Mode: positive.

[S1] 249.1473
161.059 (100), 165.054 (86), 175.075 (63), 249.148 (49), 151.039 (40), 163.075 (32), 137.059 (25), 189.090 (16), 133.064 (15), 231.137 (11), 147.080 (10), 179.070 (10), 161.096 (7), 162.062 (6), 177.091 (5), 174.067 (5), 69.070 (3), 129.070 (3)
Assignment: Assigned ions: 165.054 C9H9O3+, 161.059 C10H9O2+. The ion is C15H21O3+. Elutes at 11.6 min.

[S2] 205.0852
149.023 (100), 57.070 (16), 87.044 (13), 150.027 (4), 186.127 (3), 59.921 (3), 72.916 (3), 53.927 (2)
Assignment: The ion is C12H13O3+. Elutes at 13.7 min.

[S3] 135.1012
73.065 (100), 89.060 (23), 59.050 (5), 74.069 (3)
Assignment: The ion is C6H15O3+. Elutes at 13.9 min.

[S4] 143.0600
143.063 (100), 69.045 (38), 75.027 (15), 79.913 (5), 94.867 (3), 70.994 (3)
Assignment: Unknown. Elutes at 13.0 min.

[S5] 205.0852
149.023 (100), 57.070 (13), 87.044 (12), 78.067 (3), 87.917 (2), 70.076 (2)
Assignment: Fragment formulas: 149.023 C8H5O3+, 87.044 C4H7O2+, 57.070 C4H9+. The ion is C12H13O3+. Elutes at 11.6 min.

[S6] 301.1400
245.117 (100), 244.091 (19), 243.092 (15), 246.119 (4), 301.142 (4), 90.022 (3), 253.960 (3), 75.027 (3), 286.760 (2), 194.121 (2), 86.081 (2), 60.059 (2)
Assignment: The ion is C16H22NaO4+. Elutes at 11.9 min.
Possible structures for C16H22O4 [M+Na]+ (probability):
  Dibutyl phthalate, CCCCOC(=O)c1ccccc1C(=O)OCCCC, p=19%
  MEHP, CCCCC(CC)COC(=O)c1ccccc1C(=O)O, p=7%
  Diisobutyl phthalate, CC(C)COC(=O)c1ccccc1C(=O)OCC(C)C, p=3%
  something else, p=71%

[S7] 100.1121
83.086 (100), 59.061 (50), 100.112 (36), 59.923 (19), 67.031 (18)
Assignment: The ion is C6H14N+. Elutes at 12.2 min.

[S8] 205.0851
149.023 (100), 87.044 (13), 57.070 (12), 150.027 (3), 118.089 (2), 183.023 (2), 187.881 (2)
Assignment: Main product ions: 149.023 C8H5O3+, 87.044 C4H7O2+, 57.070 C4H9+. The ion is C12H13O3+. Elutes at 11.8 min.

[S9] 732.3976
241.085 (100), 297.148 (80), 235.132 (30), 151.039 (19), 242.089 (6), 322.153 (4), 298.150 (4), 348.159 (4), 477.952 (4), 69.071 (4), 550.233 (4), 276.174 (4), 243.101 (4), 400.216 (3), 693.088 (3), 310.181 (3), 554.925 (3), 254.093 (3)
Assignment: No annotation. Elutes at 12.0 min.

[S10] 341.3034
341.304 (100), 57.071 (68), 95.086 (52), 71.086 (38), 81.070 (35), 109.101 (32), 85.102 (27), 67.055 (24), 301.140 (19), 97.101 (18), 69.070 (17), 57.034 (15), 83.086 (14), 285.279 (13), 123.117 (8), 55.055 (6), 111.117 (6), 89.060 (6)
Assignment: The ion is C21H41O3+. Elutes at 12.2 min.

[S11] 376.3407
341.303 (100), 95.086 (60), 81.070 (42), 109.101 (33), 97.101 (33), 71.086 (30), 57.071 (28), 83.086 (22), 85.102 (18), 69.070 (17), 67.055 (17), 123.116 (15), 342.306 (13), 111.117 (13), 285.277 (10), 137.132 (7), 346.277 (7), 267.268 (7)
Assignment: Tentative: MG 18:0 (C21H42O4, [M+NH4]+). Branching and the place of the chain on the backbone are not determined. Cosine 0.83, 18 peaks. Elutes at 12.6 min.

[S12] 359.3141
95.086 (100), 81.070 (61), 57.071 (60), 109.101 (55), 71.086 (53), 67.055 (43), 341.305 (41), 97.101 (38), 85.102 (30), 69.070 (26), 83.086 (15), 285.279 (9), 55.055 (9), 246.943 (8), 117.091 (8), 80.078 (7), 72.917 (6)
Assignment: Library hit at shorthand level: MG 18:0 | C21H42O4 | [M+H]+. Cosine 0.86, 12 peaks. Elutes at 12.7 min.

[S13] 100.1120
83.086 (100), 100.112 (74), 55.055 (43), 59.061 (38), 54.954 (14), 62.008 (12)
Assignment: The ion is C6H14N+. Elutes at 11.7 min.

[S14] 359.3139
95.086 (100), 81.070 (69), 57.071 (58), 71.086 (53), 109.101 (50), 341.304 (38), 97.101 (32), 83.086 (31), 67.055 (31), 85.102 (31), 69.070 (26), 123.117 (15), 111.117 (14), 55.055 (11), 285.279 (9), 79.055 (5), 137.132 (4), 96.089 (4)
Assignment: Fragment formulas: 95.086 C7H11+, 81.070 C6H9+. MG 18:0, C21H42O4, [M+H]+ (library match). Elutes at 12.6 min.

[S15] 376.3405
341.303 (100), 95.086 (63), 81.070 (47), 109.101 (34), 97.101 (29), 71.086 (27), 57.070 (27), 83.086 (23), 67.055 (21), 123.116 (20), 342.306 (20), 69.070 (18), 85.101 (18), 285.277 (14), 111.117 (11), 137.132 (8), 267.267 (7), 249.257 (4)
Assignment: Fragments: 341.303 C21H41O3+, 95.086 C7H11+. Level 3: C21H42O4 | [M+NH4]+ | MG 18:0 or isomer. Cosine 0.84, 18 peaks. Elutes at 12.2 min.

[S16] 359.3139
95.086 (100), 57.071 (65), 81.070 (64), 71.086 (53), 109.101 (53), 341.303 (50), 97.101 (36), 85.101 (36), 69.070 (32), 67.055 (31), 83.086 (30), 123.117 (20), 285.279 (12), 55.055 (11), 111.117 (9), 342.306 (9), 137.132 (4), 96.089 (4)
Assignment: Fragment formulas: 95.086 C7H11+, 81.070 C6H9+, 57.071 C4H9+. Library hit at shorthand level: MG 18:0 | C21H42O4 | [M+H]+. Elutes at 12.2 min.

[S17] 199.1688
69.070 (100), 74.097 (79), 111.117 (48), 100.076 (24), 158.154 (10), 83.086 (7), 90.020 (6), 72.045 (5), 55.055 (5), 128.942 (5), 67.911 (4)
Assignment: Peaks explained: 111.117 C8H15+, 83.086 C6H11+, 69.070 C5H9+, 55.055 C4H7+. Ion C12H23O2+, likely [M+H]+ of C12H22O2; structure open. Elutes at 13.9 min.

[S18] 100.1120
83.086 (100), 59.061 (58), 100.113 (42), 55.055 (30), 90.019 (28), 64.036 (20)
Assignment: Fragments: 83.086 C6H11+, 55.055 C4H7+. The ion is C6H14N+. Elutes at 11.9 min.

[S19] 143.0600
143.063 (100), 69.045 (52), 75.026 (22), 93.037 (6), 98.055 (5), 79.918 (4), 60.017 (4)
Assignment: Unassigned. Elutes at 12.2 min.

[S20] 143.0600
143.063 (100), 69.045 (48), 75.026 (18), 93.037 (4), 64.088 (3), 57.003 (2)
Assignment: Not annotated. Elutes at 12.8 min.

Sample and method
Listed for the study as a whole: Bacteria, Fungi
Instrument: Q Exactive Plus
Preparation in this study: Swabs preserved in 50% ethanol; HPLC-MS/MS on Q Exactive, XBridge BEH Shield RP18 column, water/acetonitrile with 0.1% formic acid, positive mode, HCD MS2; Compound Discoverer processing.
Sample metadata: setting: high humidity chamber (94% relative humidity); material: building material coupon swab
Dataset: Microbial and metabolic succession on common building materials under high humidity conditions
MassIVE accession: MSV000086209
